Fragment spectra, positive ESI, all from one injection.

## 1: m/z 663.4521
274.1312 7
310.9408 7
383.1530 7
401.0266 7
439.2032 15 C26H32O4P+
441.2133 7 C26H34O4P+
495.2648 100 C30H40O4P+ (C12H24 lost)
496.2703 38
551.3253 32 C34H48O4P+ (C8H16 lost)
552.3356 15
553.3241 9
607.3858 28
608.3898 13
663.4563 19 C42H64O4P+ (precursor)
Call: Level 3: C42H63O4P | [M+H]+ | Tris(2,4-di-tert-butylphenyl)phosphate or isomer | CC(C)(C)c1ccc(OP(=O)(Oc2ccc(C(C)(C)C)cc2C(C)(C)C)Oc2ccc(C(C)(C)C)cc2C(C)(C)C)c(C(C)(C)C)c1. Compound class: Organic acids and derivatives > Organic phosphoric acids and derivatives. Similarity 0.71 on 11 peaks. It comes off at 14.8 min.

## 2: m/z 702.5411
155.0122 9
179.1793 10 C13H23+
184.0730 100
185.0726 19
247.2408 12 C18H31+
313.2722 34 C19H37O3+
314.2686 11 C18H36NO3+
337.2693 23 C21H37O3+
338.2808 10
339.2856 73 C21H39O3+
364.2628 25
464.3352 10
561.5248 16 C37H69O3+ (C2H8NO4P lost)
563.5291 12
Call: Ion formula C39H77NO7P+; adduct and structure open. Likely class: Glycerophospholipids. It comes off at 13.9 min.

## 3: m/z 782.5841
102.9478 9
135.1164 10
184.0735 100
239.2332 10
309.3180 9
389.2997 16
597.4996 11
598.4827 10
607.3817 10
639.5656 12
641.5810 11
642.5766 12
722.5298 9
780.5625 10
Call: No annotation. It comes off at 14.8 min.

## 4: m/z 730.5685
127.1490 11 C9H19+
179.1795 11 C13H23+
184.0716 100
186.0888 12
263.2323 13
307.3084 14
321.2797 11 C21H37O2+
339.2870 20 C21H39O3+
341.1884 14
506.3506 13
589.5476 30
590.5556 16 C35H77NO3P+ (C6H4O4 lost)
592.5912 11
677.4517 13
Call: Precursor ion composition C41H81NO7P+; no structure assigned. It comes off at 14.7 min.

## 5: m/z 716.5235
94.0710 4
98.9844 5 H4O4P+
123.1144 4
125.0005 4
135.1160 4
184.0726 100
184.1285 4
247.2474 5
480.3241 4
575.5067 16
576.4980 15 C36H66NO4+ (C3H9O4P lost)
577.5209 39 C37H69O4+ (C2H6NO4P lost)
578.5182 10
579.5264 4
Call: Ion formula C39H75NO8P+; adduct and structure open. Likely class: Glycerophospholipids. It comes off at 14.0 min.

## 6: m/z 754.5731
119.0851 4 C9H11+
184.0729 100
203.1795 6 C15H23+
269.2257 4 C20H29+
294.3134 4 C20H40N+
330.2793 7 C22H36NO+
361.2715 35 C23H37O3+
362.2756 10
389.3026 6 C25H41O3+
392.2920 10
611.5405 6 C41H71O3+ (C2H10NO4P lost)
613.5533 28 C41H73O3+ (C2H8NO4P lost)
614.5599 12 C37H77NO3P+ (C6H4O4 lost)
615.5663 5 C41H75O3+ (C2H6NO4P lost)
Call: Ion formula C43H81NO7P+; adduct and structure open. Likely class: Glycerophospholipids. It comes off at 14.1 min.

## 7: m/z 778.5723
131.0812 12
159.1164 9 C12H15+
184.0728 100
294.3164 8 C20H40N+
354.2767 7
385.2725 51
386.2748 15
387.2875 23 C25H39O3+
389.3065 15
392.2878 19 C20H43NO4P+
635.5367 10
637.5527 76 C43H73O3+ (C2H8NO4P lost)
638.5547 48
639.5621 26
Call: Ion formula C45H81NO7P+; adduct and structure open. Likely class: Glycerophospholipids. It comes off at 13.9 min.

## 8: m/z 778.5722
119.0848 6 C9H11+
141.1653 7
183.2116 6
184.0726 100
307.2968 7 C21H39O+
354.2807 8 C24H36NO+
385.2724 37
386.2734 15
387.2874 23 C25H39O3+
388.2926 6
392.2917 13
637.5514 92 C43H73O3+ (C2H8NO4P lost)
638.5549 28
639.5613 15
Call: Ion formula C45H81NO7P+; adduct and structure open. Likely class: Glycerophospholipids. It comes off at 13.9 min.

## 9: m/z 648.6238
95.0853 11 C7H11+
220.1740 10
252.2659 23 C17H34N+
262.2543 13
264.2687 100 C18H34N+
265.2688 71
265.3080 9
282.2761 34 C18H36NO+
350.3555 8
368.3821 10
370.3237 9
612.6055 11 C42H78NO+ (2 H2O lost)
630.6155 25 C42H80NO2+ (H2O lost)
646.4611 8
Call: Cer 18:1;O2/24:1, C42H81NO3, [M+H]+; ceramide by its class-specific fragments. Double-bond positions are not determined. It comes off at 14.9 min.

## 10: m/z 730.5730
111.0787 3
124.9982 5 C2H6O4P+
184.0727 100
185.0752 4
306.2778 4
337.2729 11 C21H37O3+
338.2779 3
339.2840 4
340.2921 4
587.5337 5
589.5505 18 C39H73O3+ (C2H8NO4P lost)
590.5568 5
590.6276 3
591.5375 5
Call: Ion formula C41H81NO7P+; adduct and structure open. Likely class: Glycerophospholipids. It comes off at 14.1 min.

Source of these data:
Organism or sample type: Mus musculus
Acquired on: maXis
Study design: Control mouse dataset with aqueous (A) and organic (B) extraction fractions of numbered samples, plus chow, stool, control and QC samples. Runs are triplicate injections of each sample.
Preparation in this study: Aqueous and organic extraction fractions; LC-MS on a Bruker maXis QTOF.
Extract: aqueous
Study: Mouse dataset
Tags: Mouse
Repository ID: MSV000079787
